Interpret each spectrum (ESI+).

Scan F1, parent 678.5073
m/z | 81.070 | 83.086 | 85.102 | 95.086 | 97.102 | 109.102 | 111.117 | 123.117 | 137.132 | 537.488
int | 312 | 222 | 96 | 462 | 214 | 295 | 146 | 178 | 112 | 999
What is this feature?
PE 31:0, C36H72NO8P, [M+H]+; phosphatidylethanolamine by its class-specific fragments. Eluted at 8.4 min.
Peak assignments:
- 537.488 = C34H65O4+
- 137.132 = C10H17+
- 123.117 = C9H15+
- 111.117 = C8H15+
- 109.102 = C8H13+
- 97.102 = C7H13+
- 95.086 = C7H11+
- 85.102 = C6H13+
- 83.086 = C6H11+
- 81.070 = C6H9+

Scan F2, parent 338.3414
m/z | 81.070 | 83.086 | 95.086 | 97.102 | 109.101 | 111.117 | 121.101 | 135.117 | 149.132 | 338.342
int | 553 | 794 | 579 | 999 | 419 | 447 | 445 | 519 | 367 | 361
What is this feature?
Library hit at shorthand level: FA 22:1 amide | C22H43NO | [M+H]+. Class: fatty acid amide. Eluted at 8.2 min.
Peak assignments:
- 338.342 = C22H44NO+ precursor
- 149.132 = C11H17+
- 135.117 = C10H15+
- 121.101 = C9H13+
- 111.117 = C8H15+
- 109.101 = C8H13+
- 97.102 = C7H13+
- 95.086 = C7H11+
- 83.086 = C6H11+
- 81.070 = C6H9+

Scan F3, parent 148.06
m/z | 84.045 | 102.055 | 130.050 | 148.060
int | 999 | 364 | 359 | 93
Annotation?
glutamic acid, C5H9NO4, [M+H]+, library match (level 2). SMILES NC(CCC(=O)O)C(=O)O Regioisomers cannot be ruled out by MS2. (Organic acids and derivatives > Carboxylic acids and derivatives). Eluted at 0.5 min.
Peak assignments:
- 148.060 = C5H10NO4+ precursor
- 130.050 = C5H8NO3+ (H2O lost)
- 102.055 = C4H8NO2+ (CH2O2 lost)
- 84.045 = C4H6NO+ (CH2O2 + H2O lost)

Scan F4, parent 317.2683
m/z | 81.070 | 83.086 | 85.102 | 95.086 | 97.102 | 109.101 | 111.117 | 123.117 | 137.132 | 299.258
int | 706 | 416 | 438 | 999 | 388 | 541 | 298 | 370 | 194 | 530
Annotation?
C18H36O4, [M+H]+: MG 15:0 or an isomer (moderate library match). Class: monoacylglycerol. Eluted at 6.6 min.
Peak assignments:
- 299.258 = C18H35O3+ (H2O lost)
- 137.132 = C10H17+
- 123.117 = C9H15+
- 111.117 = C8H15+
- 109.101 = C8H13+
- 97.102 = C7H13+
- 95.086 = C7H11+
- 85.102 = C6H13+
- 83.086 = C6H11+
- 81.070 = C6H9+

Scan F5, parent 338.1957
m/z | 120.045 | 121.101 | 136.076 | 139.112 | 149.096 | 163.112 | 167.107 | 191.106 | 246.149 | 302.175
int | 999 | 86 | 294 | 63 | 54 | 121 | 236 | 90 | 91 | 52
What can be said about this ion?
Level 2: 9-(4-Aminophenyl)-3,7-dihydroxy-2,4,6-trimethyl-9-oxo-nonanoic acid | C18H27NO5 | [M+H]+ | CC(CC(C)C(O)C(C)C(=O)O)C(O)CC(=O)c1ccc(N)cc1. Compound class: Organic oxygen compounds / Organooxygen compounds. Eluted at 3.3 min.
Peak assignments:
- 302.175 = C18H24NO3+ (2 H2O lost)
- 246.149 = C15H20NO2+ (C3H8O3 lost)
- 191.106 = C12H15O2+
- 167.107 = C10H15O2+
- 163.112 = C11H15O+
- 149.096 = C10H13O+
- 139.112 = C9H15O+
- 136.076 = C8H10NO+ (piece *CC(=O)c1ccc(N)cc1)
- 121.101 = C9H13+
- 120.045 = C7H6NO+ (piece *C(=O)c1ccc(N)cc1)

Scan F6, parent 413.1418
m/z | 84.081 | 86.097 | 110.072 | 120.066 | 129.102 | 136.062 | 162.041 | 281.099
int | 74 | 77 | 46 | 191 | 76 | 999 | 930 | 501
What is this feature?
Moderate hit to N6-Threonylcarbamoyladenosine, CC(O)C(NC(=O)Nc1ncnc2c1ncn2C1OC(CO)C(O)C1O)C(=O)O; C15H20N6O8 as [M+H]+. The formula is firmer than the structure. Class: Nucleosides, nucleotides, and analogues / Purine nucleosides. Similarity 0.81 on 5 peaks. Eluted at 0.7 min.
Peak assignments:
- 136.062 = C5H6N5+
- 120.066 = C4H10NO3+

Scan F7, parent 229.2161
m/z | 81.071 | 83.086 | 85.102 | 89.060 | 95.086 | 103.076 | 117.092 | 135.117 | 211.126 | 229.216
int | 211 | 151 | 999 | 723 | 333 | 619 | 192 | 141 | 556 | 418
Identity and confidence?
C14H28O2, [M+H]+: FA 14:0 or an isomer (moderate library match). Class: fatty acid. Eluted at 8.3 min.
Peak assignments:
- 229.216 = C14H29O2+ precursor
- 117.092 = C6H13O2+
- 103.076 = C5H11O2+
- 95.086 = C7H11+
- 85.102 = C6H13+
- 83.086 = C6H11+
- 81.071 = C6H9+

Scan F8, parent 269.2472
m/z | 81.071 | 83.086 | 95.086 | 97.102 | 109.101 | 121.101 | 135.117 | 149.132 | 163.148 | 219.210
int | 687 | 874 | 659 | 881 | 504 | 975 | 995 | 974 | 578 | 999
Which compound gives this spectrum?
C17H32O2, seen as [M+H]+: FA 16:1 methyl ester. (fatty acid ester). Eluted at 7.9 min.
Peak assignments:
- 219.210 = C16H27+ (CH6O2 lost)
- 135.117 = C10H15+
- 121.101 = C9H13+
- 109.101 = C8H13+
- 97.102 = C7H13+
- 95.086 = C7H11+
- 83.086 = C6H11+
- 81.071 = C6H9+

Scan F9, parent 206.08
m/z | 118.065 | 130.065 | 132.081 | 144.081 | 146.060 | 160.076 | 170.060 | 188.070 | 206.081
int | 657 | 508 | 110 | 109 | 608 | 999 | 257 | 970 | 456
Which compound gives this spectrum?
[M+H]+ of Indolelactic acid (C11H11NO3); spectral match. [nH]1cc(CC(O)C(=O)O)c2ccccc12. Compound class: Indoles and derivatives. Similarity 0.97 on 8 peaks. Eluted at 2.7 min.
Peak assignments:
- 206.081 = C11H12NO3+ precursor
- 188.070 = C11H10NO2+ (H2O lost)
- 170.060 = C11H8NO+ (2 H2O lost)
- 160.076 = C10H10NO+ (CH2O2 lost)
- 146.060 = C9H8NO+ (C2H4O2 lost)
- 144.081 = C10H10N+ (CH2O3 lost)
- 132.081 = C9H10N+ (piece *Cc1c[nH]c2ccccc12)
- 130.065 = C9H8N+ indolylmethyl (quinolinium)
- 118.065 = C8H8N+ (piece *c1c[nH]c2ccccc12)

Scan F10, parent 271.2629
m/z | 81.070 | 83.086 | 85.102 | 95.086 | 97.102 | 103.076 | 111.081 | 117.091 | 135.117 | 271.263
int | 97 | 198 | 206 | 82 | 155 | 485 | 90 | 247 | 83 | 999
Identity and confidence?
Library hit: Methyl hexadecanoate; C17H34O2; [M+H]+; CCCCCCCCCCCCCCCC(=O)OC. Chain, branch and double-bond positions are not determined. (Fatty Acyls). Eluted at 8.2 min.
Peak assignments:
- 271.263 = C17H35O2+ precursor
- 135.117 = C10H15+
- 117.091 = C6H13O2+
- 111.081 = C7H11O+
- 103.076 = C5H11O2+
- 97.102 = C7H13+
- 95.086 = C7H11+
- 85.102 = C6H13+
- 83.086 = C6H11+
- 81.070 = C6H9+

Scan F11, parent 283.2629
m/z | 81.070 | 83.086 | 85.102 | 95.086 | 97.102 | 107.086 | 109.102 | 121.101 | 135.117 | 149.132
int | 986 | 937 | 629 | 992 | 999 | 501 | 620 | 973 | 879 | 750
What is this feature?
Level 3: C18H34O2 | [M+H]+ | FA 18:1 or isomer. The chain is known only by its carbons and double bonds. Class: fatty acid. Eluted at 6.4 min.
Peak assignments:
- 149.132 = C11H17+
- 135.117 = C10H15+
- 121.101 = C9H13+
- 109.102 = C8H13+
- 107.086 = C8H11+
- 97.102 = C7H13+
- 95.086 = C7H11+
- 85.102 = C6H13+
- 83.086 = C6H11+
- 81.070 = C6H9+

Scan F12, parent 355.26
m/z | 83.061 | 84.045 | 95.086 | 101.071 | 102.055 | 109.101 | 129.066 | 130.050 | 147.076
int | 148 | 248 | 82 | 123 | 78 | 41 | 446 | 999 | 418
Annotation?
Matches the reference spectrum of FA 14:1 amide of glutamine: C19H34N2O4, ion [M+H]+. Class: N-acyl amide. Eluted at 4.0 min.
Peak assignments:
- 147.076 = C5H11N2O3+
- 130.050 = C5H8NO3+
- 129.066 = C5H9N2O2+
- 109.101 = C8H13+
- 102.055 = C4H8NO2+
- 101.071 = C4H9N2O+
- 95.086 = C7H11+
- 84.045 = C4H6NO+
- 83.061 = C4H7N2+

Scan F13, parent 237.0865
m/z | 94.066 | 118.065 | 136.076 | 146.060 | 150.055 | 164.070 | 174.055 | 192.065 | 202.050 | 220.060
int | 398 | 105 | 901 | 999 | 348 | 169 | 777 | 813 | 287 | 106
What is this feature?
[M+H]+ of Formylkynurenine (C11H12N2O4); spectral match. NC(CC(=O)c1ccccc1NC=O)C(=O)O. Belongs to Organic oxygen compounds / Organooxygen compounds. Eluted at 0.4 min.
Peak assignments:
- 220.060 = C11H10NO4+ (NH3 lost)
- 202.050 = C11H8NO3+ (H2O + NH3 lost)
- 192.065 = C10H10NO3+ (CH3NO lost)
- 174.055 = C10H8NO2+ (CH5NO2 lost)
- 164.070 = C9H10NO2+ (piece *CC(=O)c1ccccc1NC=O)
- 150.055 = C8H8NO2+ (piece *C(=O)c1ccccc1NC=O)
- 146.060 = C9H8NO+ (C2H5NO3 lost)
- 136.076 = C8H10NO+
- 118.065 = C8H8N+
- 94.066 = C6H8N+

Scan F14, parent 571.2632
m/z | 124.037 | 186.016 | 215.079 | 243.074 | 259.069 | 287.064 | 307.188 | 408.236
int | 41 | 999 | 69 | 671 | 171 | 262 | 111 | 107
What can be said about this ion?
[M+Na]+, C28H40N2O9, CCCCCCC1C(=O)OC(C)C(NC(=O)c2cccc(NC=O)c2O)C(=O)OC(C)C1OC(=O)CC(C)C, Antimycin A [level 2]. (Carboxylic acids and derivatives). Eluted at 6.9 min.
Peak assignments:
- 408.236 = C20H35NNaO6+
- 287.064 = C12H12N2NaO5+
- 259.069 = C11H12N2NaO4+
- 243.074 = C11H12N2NaO3+
- 215.079 = C10H12N2NaO2+
- 186.016 = C8H5NNaO3+
- 124.037 = C4H7NNaO2+

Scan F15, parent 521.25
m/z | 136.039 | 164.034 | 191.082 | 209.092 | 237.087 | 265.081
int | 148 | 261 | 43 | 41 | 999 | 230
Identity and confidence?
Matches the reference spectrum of Antimycin A3. Formula C26H36N2O9, ion [M+H]+, structure CCCCC1C(=O)OC(C)C(NC(=O)c2cccc(NC=O)c2O)C(=O)OC(C)C1OC(=O)CC(C)C. (Benzene and substituted derivatives). Eluted at 6.3 min.
Peak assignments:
- 265.081 = C12H13N2O5+
- 237.087 = C11H13N2O4+
- 209.092 = C10H13N2O3+
- 191.082 = C10H11N2O2+
- 164.034 = C8H6NO3+ (piece *C(=O)c1cccc(NC=O)c1O)
- 136.039 = C7H6NO2+ (piece *c1cccc(NC=O)c1O)

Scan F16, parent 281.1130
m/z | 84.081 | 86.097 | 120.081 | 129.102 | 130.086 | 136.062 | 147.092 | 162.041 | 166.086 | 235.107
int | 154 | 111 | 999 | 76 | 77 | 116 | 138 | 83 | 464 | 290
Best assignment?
Tentative: Asp-Phe (C13H16N2O5, [M+H]+), NC(CC(=O)O)C(O)=NC(Cc1ccccc1)C(=O)O, or a close isomer. Belongs to Organic acids and derivatives / Carboxylic acids and derivatives. Eluted at 0.7 min.
Peak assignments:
- 235.107 = C12H15N2O3+ (CH2O2 lost)
- 166.086 = C9H12NO2+
- 120.081 = C8H10N+

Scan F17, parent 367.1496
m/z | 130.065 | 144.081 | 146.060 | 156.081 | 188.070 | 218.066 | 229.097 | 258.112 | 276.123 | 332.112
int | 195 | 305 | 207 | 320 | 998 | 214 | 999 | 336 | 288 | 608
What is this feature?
Tentative: 1-beta-D-Glucopyranosyl-L-tryptophan (C17H22N2O7, [M+H]+), OC1C(CO)OC(n2cc(CC(N)C(=O)O)c3ccccc32)C(O)C1O, or a close isomer. (Nucleoside and nucleotide analogues). Eluted at 0.6 min.
Peak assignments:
- 332.112 = C17H18NO6+ (H2O + NH3 lost)
- 276.123 = C15H18NO4+ (C2H5NO3 lost)
- 258.112 = C15H16NO3+
- 229.097 = C13H13N2O2+
- 218.066 = C8H12NO6+
- 188.070 = C11H10NO2+
- 156.081 = C11H10N+
- 146.060 = C9H8NO+
- 144.081 = C10H10N+
- 130.065 = C9H8N+

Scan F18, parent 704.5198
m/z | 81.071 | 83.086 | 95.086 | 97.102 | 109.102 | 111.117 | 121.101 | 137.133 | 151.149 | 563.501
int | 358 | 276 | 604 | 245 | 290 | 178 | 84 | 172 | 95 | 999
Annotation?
Lipid: PE 33:1 (C38H74NO8P, [M+H]+). Eluted at 7.6 min.
Peak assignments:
- 563.501 = C36H67O4+
- 151.149 = C11H19+
- 137.133 = C10H17+
- 121.101 = C9H13+
- 111.117 = C8H15+
- 109.102 = C8H13+
- 97.102 = C7H13+
- 95.086 = C7H11+
- 83.086 = C6H11+
- 81.071 = C6H9+

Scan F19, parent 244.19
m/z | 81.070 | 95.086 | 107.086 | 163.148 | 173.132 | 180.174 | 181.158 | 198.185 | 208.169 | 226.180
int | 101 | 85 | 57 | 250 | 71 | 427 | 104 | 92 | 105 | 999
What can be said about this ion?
[M+H]+, C13H25NO3, CCCCCCCCCCC(=O)NCC(=O)O, N-Undecanoylglycine [level 2] Branching and double-bond position are not determined by this spectrum. Belongs to Organic acids and derivatives > Carboxylic acids and derivatives. Eluted at 4.0 min.
Peak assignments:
- 226.180 = C13H24NO2+ (H2O lost)
- 198.185 = C12H24NO+ (CH2O2 lost)
- 181.158 = C12H21O+ (CH5NO2 lost)
- 180.174 = C12H22N+ (CH2O2 + H2O lost)
- 173.132 = C13H17+ (H9NO3 lost)
- 163.148 = C12H19+ (CH7NO3 lost)
- 107.086 = C8H11+
- 95.086 = C7H11+
- 81.070 = C6H9+

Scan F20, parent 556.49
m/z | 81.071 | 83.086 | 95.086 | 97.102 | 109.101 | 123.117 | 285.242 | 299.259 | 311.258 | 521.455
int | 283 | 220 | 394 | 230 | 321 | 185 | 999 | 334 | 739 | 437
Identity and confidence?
Fragments are those of a diacylglycerol. Mass fits DG 30:1, C33H62O5, as [M+NH4]+. Only the total of carbons and double bonds is known. Eluted at 9.1 min.
Peak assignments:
- 521.455 = C33H61O4+ (H2O + NH3 lost)
- 311.258 = C19H35O3+
- 299.259 = C18H35O3+
- 285.242 = C17H33O3+
- 123.117 = C9H15+
- 109.101 = C8H13+
- 97.102 = C7H13+
- 95.086 = C7H11+
- 83.086 = C6H11+
- 81.071 = C6H9+

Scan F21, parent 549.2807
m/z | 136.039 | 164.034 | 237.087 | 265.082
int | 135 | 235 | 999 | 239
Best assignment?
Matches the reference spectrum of Antimycin A. Formula C28H40N2O9, ion [M+H]+, structure CCCCCCC1C(=O)OC(C)C(NC(=O)c2cccc(NC=O)c2O)C(=O)OC(C)C1OC(=O)CC(C)C. Compound class: Organic acids and derivatives / Carboxylic acids and derivatives. Eluted at 6.9 min.
Peak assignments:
- 265.082 = C12H13N2O5+
- 237.087 = C11H13N2O4+
- 164.034 = C8H6NO3+ (piece *C(=O)c1cccc(NC=O)c1O)
- 136.039 = C7H6NO2+ (piece *c1cccc(NC=O)c1O)

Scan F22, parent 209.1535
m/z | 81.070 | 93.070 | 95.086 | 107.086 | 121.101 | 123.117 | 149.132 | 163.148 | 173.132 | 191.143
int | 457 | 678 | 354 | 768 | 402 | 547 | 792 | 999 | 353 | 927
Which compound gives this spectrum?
Level 2: 2-(6-hydroxy-6-methyloctyl)-2H-furan-5-one | C13H22O3 | [M+H-H2O]+ | CCC(C)(O)CCCCCC1C=CC(=O)O1 The spectrum does not separate it from 2-(7-hydroxy-6-methyloctyl)-2H-furan-5-one (CC(O)C(C)CCCCCC1C=CC(=O)O1). Class: Dihydrofurans. Eluted at 3.9 min.
Peak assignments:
- 191.143 = C13H19O+ (H2O lost)
- 173.132 = C13H17+ (2 H2O lost)
- 163.148 = C12H19+ (CH2O2 lost)
- 149.132 = C11H17+ (C2H4O2 lost)
- 123.117 = C9H15+ (C4H6O2 lost)
- 121.101 = C9H13+ (C4H8O2 lost)
- 107.086 = C8H11+
- 95.086 = C7H11+
- 93.070 = C7H9+
- 81.070 = C6H9+

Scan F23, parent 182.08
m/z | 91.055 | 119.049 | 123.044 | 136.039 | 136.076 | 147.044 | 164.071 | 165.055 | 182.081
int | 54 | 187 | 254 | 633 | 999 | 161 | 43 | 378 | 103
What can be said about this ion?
[M+H]+ of C9H11NO3. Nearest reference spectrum Tyrosine, NC(Cc1ccc(O)cc1)C(=O)O; the fit is partial, so an isomer is as likely. Class: Organic acids and derivatives / Carboxylic acids and derivatives. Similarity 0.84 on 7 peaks. Eluted at 0.4 min.
Peak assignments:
- 182.081 = C9H12NO3+ precursor
- 165.055 = C9H9O3+ (NH3 lost)
- 147.044 = C9H7O2+ (H2O + NH3 lost)
- 136.076 = C8H10NO+ (CH2O2 lost)
- 123.044 = C7H7O2+ (C2H5NO lost)
- 119.049 = C8H7O+ (CH5NO2 lost)
- 91.055 = C7H7+ (C2H5NO3 lost)

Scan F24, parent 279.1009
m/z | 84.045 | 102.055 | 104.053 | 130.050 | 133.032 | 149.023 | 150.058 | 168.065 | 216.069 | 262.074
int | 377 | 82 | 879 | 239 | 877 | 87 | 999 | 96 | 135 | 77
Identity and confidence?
[M+H]+, C10H18N2O5S, CSCCC(N=C(O)CCC(N)C(=O)O)C(=O)O, gamma-Glutamylmethionine [level 2]. Belongs to Organic acids and derivatives / Carboxylic acids and derivatives. Eluted at 0.4 min.
Peak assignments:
- 262.074 = C10H16NO5S+ (NH3 lost)
- 216.069 = C9H14NO3S+ (CH5NO2 lost)
- 168.065 = C8H10NO3+
- 150.058 = C5H12NO2S+
- 133.032 = C5H9O2S+ (piece *C(CCSC)C(=O)O)
- 130.050 = C5H8NO3+
- 104.053 = C4H10NS+
- 102.055 = C4H8NO2+ (piece *CCC(N)C(=O)O)
- 84.045 = C4H6NO+

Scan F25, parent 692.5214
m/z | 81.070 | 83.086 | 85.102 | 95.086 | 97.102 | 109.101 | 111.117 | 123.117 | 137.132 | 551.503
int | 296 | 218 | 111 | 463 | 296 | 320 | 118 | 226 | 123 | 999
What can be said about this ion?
[M+H]+ of PE 32:0, C37H74NO8P (rule-based lipid annotation). Eluted at 7.7 min.
Peak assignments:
- 551.503 = C35H67O4+
- 137.132 = C10H17+
- 123.117 = C9H15+
- 111.117 = C8H15+
- 109.101 = C8H13+
- 97.102 = C7H13+
- 95.086 = C7H11+
- 85.102 = C6H13+
- 83.086 = C6H11+
- 81.070 = C6H9+

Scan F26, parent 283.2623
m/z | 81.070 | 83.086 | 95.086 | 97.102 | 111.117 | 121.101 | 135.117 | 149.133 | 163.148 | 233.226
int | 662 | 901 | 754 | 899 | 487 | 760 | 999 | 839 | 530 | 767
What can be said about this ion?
Tentative: FA 18:1 (C18H34O2, [M+H]+). Belongs to fatty acid. Eluted at 8.0 min.
Peak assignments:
- 149.133 = C11H17+
- 135.117 = C10H15+
- 121.101 = C9H13+
- 111.117 = C8H15+
- 97.102 = C7H13+
- 95.086 = C7H11+
- 83.086 = C6H11+
- 81.070 = C6H9+

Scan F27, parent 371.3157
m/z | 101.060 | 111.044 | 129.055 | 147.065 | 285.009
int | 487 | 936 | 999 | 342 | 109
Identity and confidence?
[M+H]+, C22H42O4, CCCCC(CC)COC(=O)CCCCC(=O)OCC(CC)CCCC, Di(2-ethylhexyl) adipate [level 2]. Belongs to Lipids and lipid-like molecules > Fatty Acyls. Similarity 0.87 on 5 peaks. Eluted at 8.2 min.
Peak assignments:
- 147.065 = C6H11O4+
- 129.055 = C6H9O3+
- 111.044 = C6H7O2+
- 101.060 = C5H9O2+

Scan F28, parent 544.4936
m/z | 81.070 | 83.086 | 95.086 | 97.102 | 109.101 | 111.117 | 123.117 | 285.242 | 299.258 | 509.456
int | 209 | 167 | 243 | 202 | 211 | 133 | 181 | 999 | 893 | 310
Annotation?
Lipid: DG 14:0_15:0 (C32H62O5, [M+NH4]+). Eluted at 9.2 min.
Peak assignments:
- 509.456 = C32H61O4+ (H2O + NH3 lost)
- 299.258 = C18H35O3+
- 285.242 = C17H33O3+
- 123.117 = C9H15+
- 111.117 = C8H15+
- 109.101 = C8H13+
- 97.102 = C7H13+
- 95.086 = C7H11+
- 83.086 = C6H11+
- 81.070 = C6H9+

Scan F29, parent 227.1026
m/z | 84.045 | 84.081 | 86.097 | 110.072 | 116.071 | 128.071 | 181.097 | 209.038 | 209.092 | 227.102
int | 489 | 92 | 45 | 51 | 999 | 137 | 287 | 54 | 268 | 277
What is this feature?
C10H14N2O4, [M+H]+: PyroGlu-Pro or an isomer (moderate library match). O=C1CCC(C(=O)N2CCCC2C(=O)O)N1. Belongs to Organic acids and derivatives / Carboxylic acids and derivatives. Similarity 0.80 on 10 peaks. Eluted at 0.4 min.
Peak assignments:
- 227.102 = C10H15N2O4+ precursor
- 209.092 = C10H13N2O3+ (H2O lost)
- 181.097 = C9H13N2O2+ (CH2O2 lost)
- 116.071 = C5H10NO2+
- 86.097 = C5H12N+
- 84.081 = C5H10N+
- 84.045 = C4H6NO+

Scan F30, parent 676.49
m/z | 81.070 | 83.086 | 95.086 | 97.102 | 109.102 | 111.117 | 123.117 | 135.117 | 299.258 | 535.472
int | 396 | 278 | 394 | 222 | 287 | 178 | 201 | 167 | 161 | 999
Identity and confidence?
PE 31:1, C36H70NO8P, [M+H]+; phosphatidylethanolamine by its class-specific fragments. Eluted at 7.7 min.
Peak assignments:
- 535.472 = C34H63O4+
- 299.258 = C18H35O3+
- 135.117 = C10H15+
- 123.117 = C9H15+
- 111.117 = C8H15+
- 109.102 = C8H13+
- 97.102 = C7H13+
- 95.086 = C7H11+
- 83.086 = C6H11+
- 81.070 = C6H9+

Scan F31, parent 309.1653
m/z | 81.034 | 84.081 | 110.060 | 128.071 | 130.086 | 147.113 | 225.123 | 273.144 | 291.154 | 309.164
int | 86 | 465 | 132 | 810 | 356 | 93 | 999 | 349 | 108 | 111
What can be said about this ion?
fructosyl-lysine, C12H24N2O7, [M+H]+, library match (level 2). SMILES NC(CCCCNCC(=O)C(O)C(O)C(O)CO)C(=O)O. Compound class: Organic acids and derivatives / Carboxylic acids and derivatives. Eluted at 0.3 min.
Peak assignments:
- 309.164 = C12H25N2O7+ precursor
- 291.154 = C12H23N2O6+ (H2O lost)
- 273.144 = C12H21N2O5+ (2 H2O lost)
- 225.123 = C11H17N2O3+ (CH8O4 lost)
- 147.113 = C6H15N2O2+ (piece *NCCCCC(N)C(=O)O)
- 130.086 = C6H12NO2+ (piece *CCCCC(N)C(=O)O)
- 128.071 = C6H10NO2+
- 110.060 = C6H8NO+
- 84.081 = C5H10N+
- 81.034 = C5H5O+

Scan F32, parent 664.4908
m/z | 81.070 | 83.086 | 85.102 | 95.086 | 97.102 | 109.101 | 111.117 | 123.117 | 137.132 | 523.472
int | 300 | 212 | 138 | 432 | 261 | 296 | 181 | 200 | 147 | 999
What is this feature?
Lipid: PE 30:0 (C35H70NO8P, [M+H]+). Eluted at 7.8 min.
Peak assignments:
- 523.472 = C33H63O4+
- 137.132 = C10H17+
- 123.117 = C9H15+
- 111.117 = C8H15+
- 109.101 = C8H13+
- 97.102 = C7H13+
- 95.086 = C7H11+
- 85.102 = C6H13+
- 83.086 = C6H11+
- 81.070 = C6H9+

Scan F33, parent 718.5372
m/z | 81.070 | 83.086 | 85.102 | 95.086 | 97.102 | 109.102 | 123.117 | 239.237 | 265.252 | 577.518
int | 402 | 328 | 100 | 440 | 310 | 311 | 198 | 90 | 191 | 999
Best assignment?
Level 3: PE 34:1 | C39H76NO8P | [M+H]+. Eluted at 8.0 min.
Peak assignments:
- 577.518 = C37H69O4+
- 265.252 = C18H33O+
- 239.237 = C16H31O+
- 123.117 = C9H15+
- 109.102 = C8H13+
- 97.102 = C7H13+
- 95.086 = C7H11+
- 85.102 = C6H13+
- 83.086 = C6H11+
- 81.070 = C6H9+

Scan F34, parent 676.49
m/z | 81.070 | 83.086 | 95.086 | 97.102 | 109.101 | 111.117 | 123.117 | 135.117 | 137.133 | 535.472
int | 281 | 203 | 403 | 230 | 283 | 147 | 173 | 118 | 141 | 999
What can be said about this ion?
Fragments are those of a phosphatidylethanolamine. Mass fits PE 31:1, C36H70NO8P, as [M+H]+. Eluted at 7.3 min.
Peak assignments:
- 535.472 = C34H63O4+
- 137.133 = C10H17+
- 135.117 = C10H15+
- 123.117 = C9H15+
- 111.117 = C8H15+
- 109.101 = C8H13+
- 97.102 = C7H13+
- 95.086 = C7H11+
- 83.086 = C6H11+
- 81.070 = C6H9+

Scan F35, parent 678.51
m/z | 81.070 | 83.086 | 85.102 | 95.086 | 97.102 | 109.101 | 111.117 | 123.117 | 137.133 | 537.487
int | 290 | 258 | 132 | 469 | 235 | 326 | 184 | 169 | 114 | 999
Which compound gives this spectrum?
Fragments are those of a phosphatidylethanolamine. Mass fits PE 31:0, C36H72NO8P, as [M+H]+. Eluted at 6.7 min.
Peak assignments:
- 537.487 = C34H65O4+
- 137.133 = C10H17+
- 123.117 = C9H15+
- 111.117 = C8H15+
- 109.101 = C8H13+
- 97.102 = C7H13+
- 95.086 = C7H11+
- 85.102 = C6H13+
- 83.086 = C6H11+
- 81.070 = C6H9+

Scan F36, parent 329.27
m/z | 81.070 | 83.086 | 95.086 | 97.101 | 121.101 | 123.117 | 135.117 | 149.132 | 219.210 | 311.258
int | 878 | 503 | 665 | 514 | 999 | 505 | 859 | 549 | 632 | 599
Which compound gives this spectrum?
MG 16:1, C19H36O4, [M+H]+ (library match). (monoacylglycerol). Eluted at 6.5 min.
Peak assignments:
- 311.258 = C19H35O3+ (H2O lost)
- 219.210 = C16H27+
- 149.132 = C11H17+
- 135.117 = C10H15+
- 123.117 = C9H15+
- 121.101 = C9H13+
- 97.101 = C7H13+
- 95.086 = C7H11+
- 83.086 = C6H11+
- 81.070 = C6H9+

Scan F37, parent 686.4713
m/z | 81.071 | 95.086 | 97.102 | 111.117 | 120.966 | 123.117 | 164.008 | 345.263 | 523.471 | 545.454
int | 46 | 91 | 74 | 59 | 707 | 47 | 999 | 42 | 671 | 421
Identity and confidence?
Fragments are those of a phosphatidylethanolamine. Mass fits PE 32:3, C37H68NO8P, as [M+H]+. Only the total of carbons and double bonds is known. Eluted at 7.8 min.
Peak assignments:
- 523.471 = C33H63O4+
- 345.263 = C19H37O5+
- 123.117 = C9H15+
- 111.117 = C8H15+
- 97.102 = C7H13+
- 95.086 = C7H11+
- 81.071 = C6H9+

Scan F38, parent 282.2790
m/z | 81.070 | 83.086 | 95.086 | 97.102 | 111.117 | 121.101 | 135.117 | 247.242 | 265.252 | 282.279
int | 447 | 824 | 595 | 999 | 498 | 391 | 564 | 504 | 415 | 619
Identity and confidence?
FA 18:1 amide, C18H35NO, [M+H]+ (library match). Class: fatty acid amide. Eluted at 7.1 min.
Peak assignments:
- 282.279 = C18H36NO+ precursor
- 265.252 = C18H33O+ (NH3 lost)
- 247.242 = C18H31+ (H2O + NH3 lost)
- 135.117 = C10H15+
- 121.101 = C9H13+
- 111.117 = C8H15+
- 97.102 = C7H13+
- 95.086 = C7H11+
- 83.086 = C6H11+
- 81.070 = C6H9+

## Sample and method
Species: Streptomyces albus
Mass spectrometer: Q Exactive
Preparation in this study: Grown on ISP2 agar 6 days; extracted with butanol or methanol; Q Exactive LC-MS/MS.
Sample metadata: extract: methanol; time: 6 days; strain: J1074; medium: ISP2 agar
Title: Streptomyces albus J1074
